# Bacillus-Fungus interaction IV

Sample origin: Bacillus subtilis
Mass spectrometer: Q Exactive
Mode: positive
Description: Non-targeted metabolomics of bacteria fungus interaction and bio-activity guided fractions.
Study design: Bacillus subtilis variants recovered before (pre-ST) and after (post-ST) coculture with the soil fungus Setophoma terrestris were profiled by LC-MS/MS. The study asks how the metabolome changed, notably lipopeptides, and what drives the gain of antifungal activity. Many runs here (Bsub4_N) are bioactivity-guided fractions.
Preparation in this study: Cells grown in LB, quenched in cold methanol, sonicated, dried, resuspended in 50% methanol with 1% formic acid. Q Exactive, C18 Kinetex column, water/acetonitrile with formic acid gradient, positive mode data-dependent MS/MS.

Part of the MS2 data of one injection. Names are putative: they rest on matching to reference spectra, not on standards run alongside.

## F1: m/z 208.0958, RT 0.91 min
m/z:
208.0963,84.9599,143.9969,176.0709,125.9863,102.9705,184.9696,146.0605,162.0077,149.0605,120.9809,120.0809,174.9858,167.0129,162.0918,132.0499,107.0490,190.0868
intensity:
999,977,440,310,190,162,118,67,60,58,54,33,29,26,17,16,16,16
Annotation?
No confident match or formula.

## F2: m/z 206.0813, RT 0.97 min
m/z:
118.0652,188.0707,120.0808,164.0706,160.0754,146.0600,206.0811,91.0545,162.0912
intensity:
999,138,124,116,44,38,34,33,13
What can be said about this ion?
Ion C11H12NO3+, likely [M+H]+ of C11H11NO3; structure open.
Candidates, with the chance of each: 0.16 2-acetamido-3-phenylprop-2-enoic acid, CC(=O)NC(=Cc1ccccc1)C(=O)O as [M+H]+ | 0.04 2-acetamido-3-hydroxy-3-phenylpropanoic acid, CC(=O)NC(C(=O)O)C(O)c1ccccc1 as [M+H-H2O]+ | 0.03 3-acetamido-2-phenylprop-2-enoic acid, CC(=O)NC=C(C(=O)O)c1ccccc1 as [M+H]+ | 0.77 something else

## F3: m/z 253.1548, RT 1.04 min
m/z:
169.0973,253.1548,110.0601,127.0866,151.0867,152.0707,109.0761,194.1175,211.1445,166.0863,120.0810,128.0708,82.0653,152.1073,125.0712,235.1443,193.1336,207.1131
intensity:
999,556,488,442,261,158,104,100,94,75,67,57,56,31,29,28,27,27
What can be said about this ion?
Ion formula C13H21N2O3+; adduct and structure open.

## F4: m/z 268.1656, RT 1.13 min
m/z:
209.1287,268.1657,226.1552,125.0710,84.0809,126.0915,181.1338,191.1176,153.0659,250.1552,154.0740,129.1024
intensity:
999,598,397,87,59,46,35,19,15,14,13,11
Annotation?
Ion C13H22N3O3+, likely [M+H]+ of C13H21N3O3; structure open. Likely class: Carboxylic acids and derivatives.
Candidates for C13H21N3O3 [M+H]+, with the chance of each: 0.21 CC(=O)NCCCCC1NC(=O)C2CCCN2C1=O (in silico) | 0.79 something else

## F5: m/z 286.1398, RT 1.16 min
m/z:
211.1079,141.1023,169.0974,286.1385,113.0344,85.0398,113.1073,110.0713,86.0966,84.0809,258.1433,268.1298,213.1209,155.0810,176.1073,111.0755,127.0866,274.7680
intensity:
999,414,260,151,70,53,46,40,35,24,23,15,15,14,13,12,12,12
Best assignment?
Ion C12H20N3O5+, likely [M+H]+ of C12H19N3O5; structure open. Likely class: Carboxylic acids and derivatives.
Candidates for C12H19N3O5 [M+H]+, with the chance of each: 0.20 CC(C)CC1NC(=O)C(CC(=O)NCC(=O)O)NC1=O (in silico) | 0.80 something else

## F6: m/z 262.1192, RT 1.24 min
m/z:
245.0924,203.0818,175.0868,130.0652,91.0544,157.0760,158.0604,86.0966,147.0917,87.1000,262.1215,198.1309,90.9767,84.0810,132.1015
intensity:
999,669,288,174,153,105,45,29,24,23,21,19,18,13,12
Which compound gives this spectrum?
Ion formula C13H16N3O3+; adduct and structure open.

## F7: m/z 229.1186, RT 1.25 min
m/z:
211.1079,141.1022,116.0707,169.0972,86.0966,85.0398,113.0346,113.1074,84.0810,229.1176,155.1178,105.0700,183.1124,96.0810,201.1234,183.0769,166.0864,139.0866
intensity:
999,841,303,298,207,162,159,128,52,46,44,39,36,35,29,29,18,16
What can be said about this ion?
Ion C10H17N2O4+, likely [M+H]+ of C10H16N2O4; structure open. Likely class: Carboxylic acids and derivatives.
Candidates for C10H16N2O4 [M+H]+, with the chance of each: 0.23 CC(C)CC1NC(=O)C(CC(=O)O)NC1=O | 0.77 something else

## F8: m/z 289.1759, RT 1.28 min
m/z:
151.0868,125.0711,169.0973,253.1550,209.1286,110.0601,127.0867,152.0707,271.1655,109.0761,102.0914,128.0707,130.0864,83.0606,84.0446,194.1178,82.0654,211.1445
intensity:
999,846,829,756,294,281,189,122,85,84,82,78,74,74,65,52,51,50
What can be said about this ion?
Ion C13H25N2O5+, likely [M+H]+ of C13H24N2O5; structure open. Likely class: Organooxygen compounds.

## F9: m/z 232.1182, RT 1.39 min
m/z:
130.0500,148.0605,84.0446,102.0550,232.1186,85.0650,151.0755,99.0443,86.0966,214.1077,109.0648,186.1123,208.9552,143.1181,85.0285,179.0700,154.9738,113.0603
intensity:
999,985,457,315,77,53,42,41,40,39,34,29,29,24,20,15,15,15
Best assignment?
Ion C10H18NO5+, likely [M+H]+ of C10H17NO5; structure open. Likely class: Carboxylic acids and derivatives.
Candidates for C10H17NO5 [M+H]+, with the chance of each: 0.32 CC(C)CC(=O)NC(CCC(=O)O)C(=O)O | 0.03 Glu-C5:0, CCCCC(=O)NC(CCC(=O)O)C(=O)O (in silico) | 0.65 something else

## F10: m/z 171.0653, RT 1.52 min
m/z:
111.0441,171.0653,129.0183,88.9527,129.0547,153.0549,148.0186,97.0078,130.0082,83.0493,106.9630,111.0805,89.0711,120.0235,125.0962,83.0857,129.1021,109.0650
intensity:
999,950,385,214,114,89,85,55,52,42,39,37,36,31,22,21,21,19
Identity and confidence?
Ion C8H11O4+, likely [M+H]+ of C8H10O4; structure open.
Candidates for C8H10O4 [M+H]+, with the chance of each: 0.14 3-acetyl-6-methyloxane-2,4-dione, CC(=O)C1C(=O)CC(C)OC1=O | 0.86 something else

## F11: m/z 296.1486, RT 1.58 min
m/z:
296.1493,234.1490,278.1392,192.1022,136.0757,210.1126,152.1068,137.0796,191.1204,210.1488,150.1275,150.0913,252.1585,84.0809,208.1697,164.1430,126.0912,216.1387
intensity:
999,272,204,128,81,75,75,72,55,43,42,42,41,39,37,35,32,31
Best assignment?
Ion C15H22NO5+, likely [M+H]+ of C15H21NO5; structure open.

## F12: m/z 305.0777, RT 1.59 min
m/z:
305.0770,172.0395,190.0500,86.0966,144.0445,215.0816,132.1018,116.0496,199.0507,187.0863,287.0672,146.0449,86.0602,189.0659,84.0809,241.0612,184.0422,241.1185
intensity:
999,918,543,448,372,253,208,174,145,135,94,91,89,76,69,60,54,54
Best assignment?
Ion C14H13N2O6+, likely [M+H]+ of C14H12N2O6; structure open. Likely class: Carboxylic acids and derivatives.
Candidates for C14H12N2O6 [M+H]+, with the chance of each: 0.17 2-(2-oxo-1,2-dihydroquinoline-4-carboxamido)succinic acid, O=C(O)CC(NC(=O)c1cc(O)nc2ccccc12)C(=O)O | 0.83 something else

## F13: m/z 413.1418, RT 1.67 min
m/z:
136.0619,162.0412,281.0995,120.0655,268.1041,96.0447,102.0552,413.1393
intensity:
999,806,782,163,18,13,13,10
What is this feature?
[M+H]+ of N6-Threonylcarbamoyladenosine (C15H20N6O8); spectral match. CC(O)C(NC(=O)Nc1ncnc2c1ncn2C1OC(CO)C(O)C1O)C(=O)O. Belongs to Nucleosides, nucleotides, and analogues > Purine nucleosides.

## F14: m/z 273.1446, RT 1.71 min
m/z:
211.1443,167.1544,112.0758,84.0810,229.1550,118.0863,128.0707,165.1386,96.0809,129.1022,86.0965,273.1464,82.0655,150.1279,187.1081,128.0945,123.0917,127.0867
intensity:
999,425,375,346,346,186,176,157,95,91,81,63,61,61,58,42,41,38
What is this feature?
Ion C12H21N2O5+, likely [M+H]+ of C12H20N2O5; structure open. Likely class: Carboxylic acids and derivatives.

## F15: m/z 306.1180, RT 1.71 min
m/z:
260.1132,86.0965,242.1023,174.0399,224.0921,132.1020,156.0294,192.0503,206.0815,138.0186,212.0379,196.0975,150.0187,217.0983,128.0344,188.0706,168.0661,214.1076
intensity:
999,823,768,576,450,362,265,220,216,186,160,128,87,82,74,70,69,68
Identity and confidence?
Ion formula C12H20NO8+; adduct and structure open. Likely class: Carboxylic acids and derivatives.

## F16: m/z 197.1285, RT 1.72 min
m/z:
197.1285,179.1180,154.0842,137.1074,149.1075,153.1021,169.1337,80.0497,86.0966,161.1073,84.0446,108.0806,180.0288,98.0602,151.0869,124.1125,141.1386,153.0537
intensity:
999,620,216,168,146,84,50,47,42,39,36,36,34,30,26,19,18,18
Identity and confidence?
Ion formula C10H17N2O2+; adduct and structure open. Possibly formed in the source.

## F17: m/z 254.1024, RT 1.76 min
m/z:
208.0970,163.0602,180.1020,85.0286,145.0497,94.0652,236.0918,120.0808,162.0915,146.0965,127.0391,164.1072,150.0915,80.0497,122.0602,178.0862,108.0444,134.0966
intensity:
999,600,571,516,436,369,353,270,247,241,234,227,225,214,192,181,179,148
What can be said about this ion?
Ion C12H16NO5+, likely [M+H]+ of C12H15NO5; structure open.
Candidates for C12H15NO5 [M+H]+, with the chance of each: 0.07 O=Cc1ccc(CO)n1CCCCC(=O)C(=O)O (in silico) | 0.04 2-(2-formylpyrrol-1-yl)heptanedioic acid, O=Cc1cccn1C(CCCCC(=O)O)C(=O)O | 0.89 something else

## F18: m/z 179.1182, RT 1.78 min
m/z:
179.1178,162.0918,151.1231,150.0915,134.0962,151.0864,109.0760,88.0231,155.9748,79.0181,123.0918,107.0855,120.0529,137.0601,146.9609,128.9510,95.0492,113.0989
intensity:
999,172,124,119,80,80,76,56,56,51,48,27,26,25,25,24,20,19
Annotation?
Ion formula C10H15N2O+; adduct and structure open.

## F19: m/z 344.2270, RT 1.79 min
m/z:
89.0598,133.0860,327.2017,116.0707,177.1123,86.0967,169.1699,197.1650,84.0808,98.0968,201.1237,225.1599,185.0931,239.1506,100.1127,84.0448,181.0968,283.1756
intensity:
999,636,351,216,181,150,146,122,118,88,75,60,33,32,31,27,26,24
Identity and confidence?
Ion formula C14H34NO8+; adduct and structure open. Likely class: Organooxygen compounds.

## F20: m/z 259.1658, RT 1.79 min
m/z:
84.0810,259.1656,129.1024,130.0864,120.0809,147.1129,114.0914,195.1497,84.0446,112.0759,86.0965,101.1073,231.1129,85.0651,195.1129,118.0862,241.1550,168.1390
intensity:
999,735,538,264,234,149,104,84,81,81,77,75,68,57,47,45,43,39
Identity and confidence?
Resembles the [M+H]+ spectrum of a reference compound (CCCC=CC(=O)NC(CCCCN)C(=O)O, m/z 243.1703); the precursor differs by +O. 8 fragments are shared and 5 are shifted. Ion C12H23N2O4+, neutral C12H22N2O4. Treat the relationship as a lead only.
